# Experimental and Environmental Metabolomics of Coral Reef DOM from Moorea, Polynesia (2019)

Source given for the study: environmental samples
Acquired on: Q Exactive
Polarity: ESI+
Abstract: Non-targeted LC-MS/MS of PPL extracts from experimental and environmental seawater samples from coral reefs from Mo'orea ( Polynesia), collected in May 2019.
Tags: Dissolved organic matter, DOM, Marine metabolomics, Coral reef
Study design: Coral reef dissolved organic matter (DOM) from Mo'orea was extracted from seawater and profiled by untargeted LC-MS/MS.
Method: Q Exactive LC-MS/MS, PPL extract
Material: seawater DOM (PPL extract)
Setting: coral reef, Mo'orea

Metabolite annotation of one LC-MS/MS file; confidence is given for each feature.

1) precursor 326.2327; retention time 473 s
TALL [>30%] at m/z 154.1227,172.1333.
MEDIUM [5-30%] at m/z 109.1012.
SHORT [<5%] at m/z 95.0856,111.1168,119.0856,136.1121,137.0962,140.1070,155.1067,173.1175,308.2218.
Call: Composition C18H32NO4+; not identified further.
Assigned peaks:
172.1333: C9H18NO2+
154.1227: C9H16NO+
109.1012: C8H13+

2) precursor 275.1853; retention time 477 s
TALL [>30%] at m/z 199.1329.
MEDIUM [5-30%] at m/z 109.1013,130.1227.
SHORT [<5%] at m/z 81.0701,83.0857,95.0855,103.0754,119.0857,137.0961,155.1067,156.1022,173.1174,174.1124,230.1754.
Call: Ion C14H27O5+, likely [M+H]+ of C14H26O5; structure open. Likely class: Fatty Acyls.
Assigned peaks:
199.1329: C11H19O3+ (C3H8O2 lost)
109.1013: C8H13+

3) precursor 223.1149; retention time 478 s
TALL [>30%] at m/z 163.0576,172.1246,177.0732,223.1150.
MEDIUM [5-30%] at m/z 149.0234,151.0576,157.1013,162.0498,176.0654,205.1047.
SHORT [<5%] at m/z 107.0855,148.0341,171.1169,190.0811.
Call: Ion C13H19OS+, likely [M+H]+ of C13H18OS; structure open.
Assigned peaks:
223.1150: C13H19OS+ precursor
205.1047: C13H17S+ (H2O lost)
177.0732: C11H13S+ (C2H6O lost)
176.0654: C11H12S+•
172.1246: C13H16+•
163.0576: C10H11S+ (C3H8O lost)
157.1013: C12H13+ (CH6OS lost)
151.0576: C9H11S+ (C4H8O lost)

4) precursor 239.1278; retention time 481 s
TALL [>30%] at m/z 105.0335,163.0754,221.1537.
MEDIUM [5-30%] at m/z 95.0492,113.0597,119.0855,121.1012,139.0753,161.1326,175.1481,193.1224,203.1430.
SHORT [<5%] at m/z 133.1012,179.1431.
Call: Ion C13H19O4+, likely [M+H]+ of C13H18O4; structure open. Likely class: Benzene and substituted derivatives.
Assigned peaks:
193.1224: C12H17O2+ (CH2O2 lost)
163.0754: C10H11O2+ (C3H8O2 lost)
161.1326: C12H17+ (CH2O4 lost)
139.0753: C8H11O2+
133.1012: C10H13+
121.1012: C9H13+
119.0855: C9H11+
113.0597: C6H9O2+
105.0335: C7H5O+
95.0492: C6H7O+

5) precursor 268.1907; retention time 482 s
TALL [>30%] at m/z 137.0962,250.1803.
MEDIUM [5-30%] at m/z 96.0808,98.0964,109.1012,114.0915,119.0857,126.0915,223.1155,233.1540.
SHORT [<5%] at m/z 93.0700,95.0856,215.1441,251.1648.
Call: Composition C15H26NO3+; not identified further.
Assigned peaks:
251.1648: C15H23O3+ (NH3 lost)
250.1803: C15H24NO2+ (H2O lost)
233.1540: C15H21O2+ (H2O + NH3 lost)
137.0962: C9H13O+
126.0915: C7H12NO+
119.0857: C9H11+
114.0915: C6H12NO+
109.1012: C8H13+
98.0964: C6H12N+
96.0808: C6H10N+
Candidates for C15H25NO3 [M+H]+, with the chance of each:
2-[1-[(2-oxoazepan-1-yl)methyl]cyclohexyl]acetic acid, O=C(O)CC1(CN2CCCCCC2=O)CCCCC1: 0.25
other: 0.75

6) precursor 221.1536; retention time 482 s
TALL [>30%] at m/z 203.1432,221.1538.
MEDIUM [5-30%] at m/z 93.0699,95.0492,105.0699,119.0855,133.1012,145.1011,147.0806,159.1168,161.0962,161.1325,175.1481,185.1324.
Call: Composition C14H21O2+; not identified further.
Assigned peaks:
221.1538: C14H21O2+ precursor
203.1432: C14H19O+ (H2O lost)
185.1324: C14H17+ (2 H2O lost)
175.1481: C13H19+ (CH2O2 lost)
161.1325: C12H17+ (C2H4O2 lost)
161.0962: C11H13O+ (C3H8O lost)
159.1168: C12H15+ (C2H6O2 lost)
147.0806: C10H11O+ (C4H10O lost)
145.1011: C11H13+ (C3H8O2 lost)
133.1012: C10H13+ (C4H8O2 lost)
119.0855: C9H11+
105.0699: C8H9+
95.0492: C6H7O+
93.0699: C7H9+

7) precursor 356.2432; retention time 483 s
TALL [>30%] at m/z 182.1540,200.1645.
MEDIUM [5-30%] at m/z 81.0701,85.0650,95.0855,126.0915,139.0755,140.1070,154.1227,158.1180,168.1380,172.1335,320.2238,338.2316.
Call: Composition C19H34NO5+; not identified further.
Assigned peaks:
200.1645: C11H22NO2+
182.1540: C11H20NO+
172.1335: C9H18NO2+
168.1380: C10H18NO+
158.1180: C8H16NO2+
154.1227: C9H16NO+
140.1070: C8H14NO+
139.0755: C8H11O2+
126.0915: C7H12NO+
95.0855: C7H11+
85.0650: C5H9O+
81.0701: C6H9+

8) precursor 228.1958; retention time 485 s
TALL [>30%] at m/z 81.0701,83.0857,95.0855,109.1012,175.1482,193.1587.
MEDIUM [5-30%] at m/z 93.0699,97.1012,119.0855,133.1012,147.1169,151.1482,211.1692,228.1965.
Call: Composition C13H26NO2+; not identified further. Likely class: Fatty Acyls.
Assigned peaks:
228.1965: C13H26NO2+ precursor
211.1692: C13H23O2+ (NH3 lost)
193.1587: C13H21O+ (H2O + NH3 lost)
175.1482: C13H19+ (2 H2O + NH3 lost)
151.1482: C11H19+ (C2H7NO2 lost)
147.1169: C11H15+ (C2H11NO2 lost)
133.1012: C10H13+ (C3H13NO2 lost)
119.0855: C9H11+
109.1012: C8H13+
97.1012: C7H13+
95.0855: C7H11+
93.0699: C7H9+
83.0857: C6H11+
81.0701: C6H9+
